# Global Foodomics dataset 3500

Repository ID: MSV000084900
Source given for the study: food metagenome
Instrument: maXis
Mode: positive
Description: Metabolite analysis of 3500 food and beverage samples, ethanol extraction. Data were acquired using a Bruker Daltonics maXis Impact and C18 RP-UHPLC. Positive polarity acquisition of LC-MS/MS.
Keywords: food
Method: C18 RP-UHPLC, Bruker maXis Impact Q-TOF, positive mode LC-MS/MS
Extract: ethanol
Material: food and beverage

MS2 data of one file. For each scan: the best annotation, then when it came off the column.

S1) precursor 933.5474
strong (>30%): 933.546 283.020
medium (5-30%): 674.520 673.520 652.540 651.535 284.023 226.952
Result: Lipid PI 40:6 (C49H83O13P, [M+Na]+); chains and positions are not fixed. tR 13.2 min.
Peak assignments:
  283.020 = C6H13NaO9P+
  933.546 = C49H83NaO13P+ (precursor)

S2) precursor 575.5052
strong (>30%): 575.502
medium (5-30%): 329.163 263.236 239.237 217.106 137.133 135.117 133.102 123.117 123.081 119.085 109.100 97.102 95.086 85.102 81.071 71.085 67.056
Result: Ion formula C37H67O4+; adduct and structure open. tR 11.7 min.
Peak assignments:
  71.085 = C5H11+
  81.071 = C6H9+
  95.086 = C7H11+
  97.102 = C7H13+
  119.085 = C9H11+
  123.117 = C9H15+
  133.102 = C10H13+
  135.117 = C10H15+
  137.133 = C10H17+
  239.237 = C16H31O+
  263.236 = C18H31O+
  575.502 = C37H67O4+ (precursor)

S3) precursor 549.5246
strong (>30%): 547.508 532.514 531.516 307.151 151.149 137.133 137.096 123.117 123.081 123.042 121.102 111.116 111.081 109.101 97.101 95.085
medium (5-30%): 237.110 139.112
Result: Precursor ion composition C36H69O3+; no structure assigned. tR 10.9 min.
Peak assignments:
  95.085 = C7H11+
  97.101 = C7H13+
  109.101 = C8H13+
  111.081 = C7H11O+
  111.116 = C8H15+
  121.102 = C9H13+
  123.117 = C9H15+
  137.096 = C9H13O+
  137.133 = C10H17+
  139.112 = C9H15O+
  151.149 = C11H19+
  531.516 = C36H67O2+

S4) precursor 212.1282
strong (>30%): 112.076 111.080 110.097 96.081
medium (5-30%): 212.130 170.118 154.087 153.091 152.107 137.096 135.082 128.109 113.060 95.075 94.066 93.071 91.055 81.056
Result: Ion formula C11H18NO3+; adduct and structure open. tR 13.2 min.
Peak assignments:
  91.055 = C7H7+
  93.071 = C7H9+
  94.066 = C6H8N+
  96.081 = C6H10N+
  110.097 = C7H12N+
  111.080 = C7H11O+
  112.076 = C6H10NO+
  113.060 = C6H9O2+
  137.096 = C9H13O+
  152.107 = C9H14NO+
  153.091 = C9H13O2+
  154.087 = C8H12NO2+
  170.118 = C9H16NO2+
  212.130 = C11H18NO3+ (precursor)

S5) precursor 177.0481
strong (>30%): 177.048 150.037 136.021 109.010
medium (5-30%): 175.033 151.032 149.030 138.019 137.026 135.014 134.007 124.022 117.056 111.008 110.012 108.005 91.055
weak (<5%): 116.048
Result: Ion formula C9H9N2S+; adduct and structure open. Possibly formed in the source. tR 4.7 min.
Peak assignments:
  91.055 = C7H7+
  109.010 = C6H5S+
  124.022 = C6H6NS+
  135.014 = C7H5NS+•
  136.021 = C7H6NS+
  150.037 = C8H8NS+
  151.032 = C7H7N2S+
  177.048 = C9H9N2S+ (precursor)

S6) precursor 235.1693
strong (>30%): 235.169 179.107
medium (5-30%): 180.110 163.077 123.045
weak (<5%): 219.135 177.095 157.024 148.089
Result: 3,5-Ditert-butyl-4-hydroxybenzaldehyde, CC(C)(C)c1cc(C=O)cc(C(C)(C)C)c1O; C15H22O2, [M+H]+. No standard was run. tR 7.0 min.
Ranked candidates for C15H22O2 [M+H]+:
  3,5-Ditert-butyl-4-hydroxybenzaldehyde, CC(C)(C)c1cc(C=O)cc(C(C)(C)C)c1O (0.90)
  3,5-Di-tert-butylsalicylaldehyde, CC(C)(C)c1cc(C=O)c(O)c(C(C)(C)C)c1 (0.05)
  not listed (0.05)
Peak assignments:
  179.107 = C11H15O2+ (piece *c1cc(C=O)cc(C(C)(C)C)c1O)
  235.169 = C15H23O2+ (precursor)

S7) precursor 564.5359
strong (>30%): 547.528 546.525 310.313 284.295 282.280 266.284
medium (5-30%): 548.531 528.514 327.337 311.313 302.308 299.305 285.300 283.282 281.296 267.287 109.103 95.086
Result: Likely formula C36H69NO3 ([M+H]+, ion C36H70NO3+). tR 11.0 min.
Peak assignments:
  95.086 = C7H11+
  266.284 = C18H36N+
  282.280 = C18H36NO+
  284.295 = C18H38NO+
  528.514 = C36H66NO+
  546.525 = C36H68NO2+

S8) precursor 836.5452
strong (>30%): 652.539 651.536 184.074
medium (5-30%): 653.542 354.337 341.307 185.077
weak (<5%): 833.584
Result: PS 40:6, C46H78NO10P, [M+H]+; phosphatidylserine by its class-specific fragments. Sum composition; the individual chains are not resolved. tR 9.5 min.
Peak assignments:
  354.337 = C22H44NO2+

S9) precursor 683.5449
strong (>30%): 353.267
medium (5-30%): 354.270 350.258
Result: Ion formula C38H76NaO8+; adduct and structure open. tR 8.4 min.
Peak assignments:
  353.267 = C19H38NaO4+

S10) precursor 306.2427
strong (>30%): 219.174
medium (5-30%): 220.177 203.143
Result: Ion formula C19H32NO2+; adduct and structure open. tR 5.1 min.
Peak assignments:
  203.143 = C14H19O+
  219.174 = C15H23O+

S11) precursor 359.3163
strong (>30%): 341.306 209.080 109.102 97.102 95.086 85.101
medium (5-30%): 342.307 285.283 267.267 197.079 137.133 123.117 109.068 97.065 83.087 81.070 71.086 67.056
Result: Tentative: MG 18:0 (C21H42O4, [M+H]+). tR 9.1 min.
Peak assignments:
  71.086 = C5H11+
  81.070 = C6H9+
  85.101 = C6H13+
  95.086 = C7H11+
  97.102 = C7H13+
  109.102 = C8H13+
  123.117 = C9H15+
  137.133 = C10H17+
  267.267 = C18H35O+
  341.306 = C21H41O3+

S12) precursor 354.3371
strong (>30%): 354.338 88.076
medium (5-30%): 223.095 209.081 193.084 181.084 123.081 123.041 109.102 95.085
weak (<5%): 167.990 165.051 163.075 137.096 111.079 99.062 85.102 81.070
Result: Ion formula C22H44NO2+; adduct and structure open. tR 9.5 min.
Peak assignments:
  81.070 = C6H9+
  85.102 = C6H13+
  88.076 = C4H10NO+
  95.085 = C7H11+
  109.102 = C8H13+
  137.096 = C9H13O+
  354.338 = C22H44NO2+ (precursor)

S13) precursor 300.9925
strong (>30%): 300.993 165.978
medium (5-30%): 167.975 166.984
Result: Likely formula C14H8N2S3 ([M+H]+, ion C14H9N2S3+). tR 7.3 min.
Ranked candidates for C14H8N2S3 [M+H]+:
  2-(1,3-benzothiazol-2-ylsulfanyl)-1,3-benzothiazole, c1ccc2sc(Sc3nc4ccccc4s3)nc2c1 (0.33)
  1-isothiocyanato-4-(4-isothiocyanatophenyl)sulfanylbenzene, S=C=Nc1ccc(Sc2ccc(N=C=S)cc2)cc1 (0.06)
  not listed (0.61)
Peak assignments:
  165.978 = C7H4NS2+
  300.993 = C14H9N2S3+ (precursor)

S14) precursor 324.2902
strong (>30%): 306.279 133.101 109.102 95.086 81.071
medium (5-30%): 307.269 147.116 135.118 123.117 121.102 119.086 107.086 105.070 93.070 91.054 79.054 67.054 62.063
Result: Ion formula C20H38NO2+; adduct and structure open. tR 7.7 min.
Peak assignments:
  67.054 = C5H7+
  79.054 = C6H7+
  81.071 = C6H9+
  91.054 = C7H7+
  93.070 = C7H9+
  95.086 = C7H11+
  105.070 = C8H9+
  107.086 = C8H11+
  109.102 = C8H13+
  119.086 = C9H11+
  121.102 = C9H13+
  123.117 = C9H15+
  133.101 = C10H13+
  135.118 = C10H15+
  147.116 = C11H15+
  306.279 = C20H36NO+

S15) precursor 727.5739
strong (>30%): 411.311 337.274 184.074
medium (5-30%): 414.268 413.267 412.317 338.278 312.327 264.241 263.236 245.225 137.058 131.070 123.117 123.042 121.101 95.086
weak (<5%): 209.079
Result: Lipid: SM 36:3;O2 (C41H79N2O6P, [M+H]+). Only the total of carbons and double bonds is known. tR 9.7 min.
Peak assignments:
  95.086 = C7H11+
  121.101 = C9H13+
  123.117 = C9H15+
  131.070 = C6H11O3+
  184.074 = C5H15NO4P+
  245.225 = C18H29+
  263.236 = C18H31O+
  312.327 = C20H42NO+
  337.274 = C21H37O3+
  413.267 = C22H40NO4P+•

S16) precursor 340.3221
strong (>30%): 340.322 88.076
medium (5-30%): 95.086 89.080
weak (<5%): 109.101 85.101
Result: Likely formula C21H41NO2 ([M+H]+, ion C21H42NO2+). tR 9.2 min.
Ranked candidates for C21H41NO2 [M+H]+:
  1-morpholin-4-ylheptadecan-1-one, CCCCCCCCCCCCCCCCC(=O)N1CCOCC1 (0.28)
  not listed (0.72)
Peak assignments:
  85.101 = C6H13+
  88.076 = C4H10NO+
  95.086 = C7H11+
  109.101 = C8H13+
  340.322 = C21H42NO2+ (precursor)

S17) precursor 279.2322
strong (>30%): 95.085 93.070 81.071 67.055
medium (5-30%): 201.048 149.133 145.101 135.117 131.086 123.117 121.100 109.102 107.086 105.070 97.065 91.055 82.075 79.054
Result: Ion formula C18H31O2+; adduct and structure open. tR 7.1 min.
Peak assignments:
  67.055 = C5H7+
  79.054 = C6H7+
  81.071 = C6H9+
  91.055 = C7H7+
  93.070 = C7H9+
  95.085 = C7H11+
  97.065 = C6H9O+
  105.070 = C8H9+
  107.086 = C8H11+
  109.102 = C8H13+
  121.100 = C9H13+
  123.117 = C9H15+
  131.086 = C10H11+
  135.117 = C10H15+
  145.101 = C11H13+
  149.133 = C11H17+

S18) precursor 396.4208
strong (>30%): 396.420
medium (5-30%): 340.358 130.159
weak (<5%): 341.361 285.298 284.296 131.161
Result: Likely formula C26H53NO ([M+H]+, ion C26H54NO+). Likely class: Fatty Acyls. tR 11.1 min.
Ranked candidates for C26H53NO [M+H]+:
  N,N-dibutyloctadecanamide, CCCCCCCCCCCCCCCCCC(=O)N(CCCC)CCCC (0.24)
  N,N-bis(2-methylpropyl)octadecanamide, CCCCCCCCCCCCCCCCCC(=O)N(CC(C)C)CC(C)C (0.21)
  N,N-di(butan-2-yl)octadecanamide, CCCCCCCCCCCCCCCCCC(=O)N(C(C)CC)C(C)CC (0.04)
  not listed (0.51)
Peak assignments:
  130.159 = C8H20N+
  340.358 = C22H46NO+
  396.420 = C26H54NO+ (precursor)

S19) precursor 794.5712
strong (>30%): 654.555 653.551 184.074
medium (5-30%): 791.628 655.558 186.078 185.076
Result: Ion formula C45H81NO8P+; adduct and structure open. Likely class: Glycerophospholipids. tR 10.1 min.
Peak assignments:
  184.074 = C5H15NO4P+
  653.551 = C43H73O4+

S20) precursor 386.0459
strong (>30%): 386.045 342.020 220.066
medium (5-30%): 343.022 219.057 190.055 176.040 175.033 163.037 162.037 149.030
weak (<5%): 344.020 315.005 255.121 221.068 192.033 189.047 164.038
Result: Likely formula C18H15N3OS3 ([M+H]+, ion C18H16N3OS3+). tR 6.9 min.
Ranked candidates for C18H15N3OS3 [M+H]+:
  c1ccc2sc(Sc3ccc4nc(N5CCOCC5)sc4c3)nc2c1 (in silico) (0.11)
  c1ccc2sc(Sc3cc4c(N5CCOCC5)nccc4s3)nc2c1 (in silico) (0.03)
  not listed (0.86)
Peak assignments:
  149.030 = C8H7NS+•
  162.037 = C9H8NS+
  175.033 = C9H7N2S+
  176.040 = C9H8N2S+•
  189.047 = C10H9N2S+
  190.055 = C10H10N2S+•
  220.066 = C11H12N2OS+•
  342.020 = C16H12N3S3+
  386.045 = C18H16N3OS3+ (precursor)

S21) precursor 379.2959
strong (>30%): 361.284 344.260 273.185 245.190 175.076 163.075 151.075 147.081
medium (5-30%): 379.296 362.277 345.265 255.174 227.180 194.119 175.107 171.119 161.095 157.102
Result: Best ion formula, uncertain: C22H39N2O3+. tR 5.4 min.
Peak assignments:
  147.081 = C10H11O+
  151.075 = C9H11O2+
  157.102 = C12H13+
  161.095 = C11H13O+
  163.075 = C10H11O2+
  175.076 = C11H11O2+
  175.107 = C7H15N2O3+
  245.190 = C17H25O+
  344.260 = C22H34NO2+
  361.284 = C22H37N2O2+
  379.296 = C22H39N2O3+ (precursor)

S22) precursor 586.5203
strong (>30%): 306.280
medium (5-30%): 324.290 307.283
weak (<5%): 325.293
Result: Likely formula C38H67NO3 ([M+H]+, ion C38H68NO3+). tR 11.2 min.
Ranked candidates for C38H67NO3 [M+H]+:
  CCCCCC=CCC=CCCCCCCCC(=O)NCCOC(=O)CCCCCCCC=CCC=CCCCCC (in silico) (0.18)
  CCCCCC=CCC=CCCCCCCCC(=O)N(CCO)C(=O)CCCCCCCC=CCC=CCCCCC (0.04)
  not listed (0.78)
Peak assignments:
  306.280 = C20H36NO+
  324.290 = C20H38NO2+

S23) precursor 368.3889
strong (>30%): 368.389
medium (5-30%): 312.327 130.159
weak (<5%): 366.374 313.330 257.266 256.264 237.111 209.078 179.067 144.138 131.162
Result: Likely formula C24H49NO ([M+H]+, ion C24H50NO+). tR 10.5 min.
Ranked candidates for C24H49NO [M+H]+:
  N,N-dibutylhexadecanamide, CCCCCCCCCCCCCCCC(=O)N(CCCC)CCCC (0.29)
  CCCCCCCCCCCCCCCC(=O)N(CC(C)C)CC(C)C (in silico) (0.10)
  not listed (0.61)
Peak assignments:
  130.159 = C8H20N+
  144.138 = C8H18NO+
  256.264 = C16H34NO+
  312.327 = C20H42NO+
  368.389 = C24H50NO+ (precursor)

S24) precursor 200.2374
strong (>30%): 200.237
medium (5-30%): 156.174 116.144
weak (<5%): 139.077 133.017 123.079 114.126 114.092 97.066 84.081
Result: Ion formula C13H30N+; adduct and structure open. tR 5.3 min.
Peak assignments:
  116.144 = C7H18N+
  156.174 = C10H22N+
  200.237 = C13H30N+ (precursor)

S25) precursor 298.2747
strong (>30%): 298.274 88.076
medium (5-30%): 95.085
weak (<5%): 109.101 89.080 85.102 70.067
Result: Likely formula C18H35NO2 ([M+H]+, ion C18H36NO2+). tR 8.2 min.
Ranked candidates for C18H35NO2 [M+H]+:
  1-morpholin-4-yltetradecan-1-one, CCCCCCCCCCCCCC(=O)N1CCOCC1 (0.36)
  not listed (0.64)
Peak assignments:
  85.102 = C6H13+
  88.076 = C4H10NO+
  95.085 = C7H11+
  109.101 = C8H13+
  298.274 = C18H36NO2+ (precursor)

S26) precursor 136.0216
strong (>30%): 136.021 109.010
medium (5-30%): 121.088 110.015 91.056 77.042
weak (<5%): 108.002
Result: Ion formula C7H6NS+; adduct and structure open. tR 11.1 min.
Peak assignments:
  108.002 = C6H4S+•
  109.010 = C6H5S+
  136.021 = C7H6NS+ (precursor)

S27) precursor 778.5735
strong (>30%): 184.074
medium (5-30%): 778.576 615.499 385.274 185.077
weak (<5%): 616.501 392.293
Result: Precursor ion composition C45H81NO7P+; no structure assigned. tR 9.0 min.
Peak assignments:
  184.074 = C5H15NO4P+
  385.274 = C25H37O3+
  778.576 = C45H81NO7P+ (precursor)
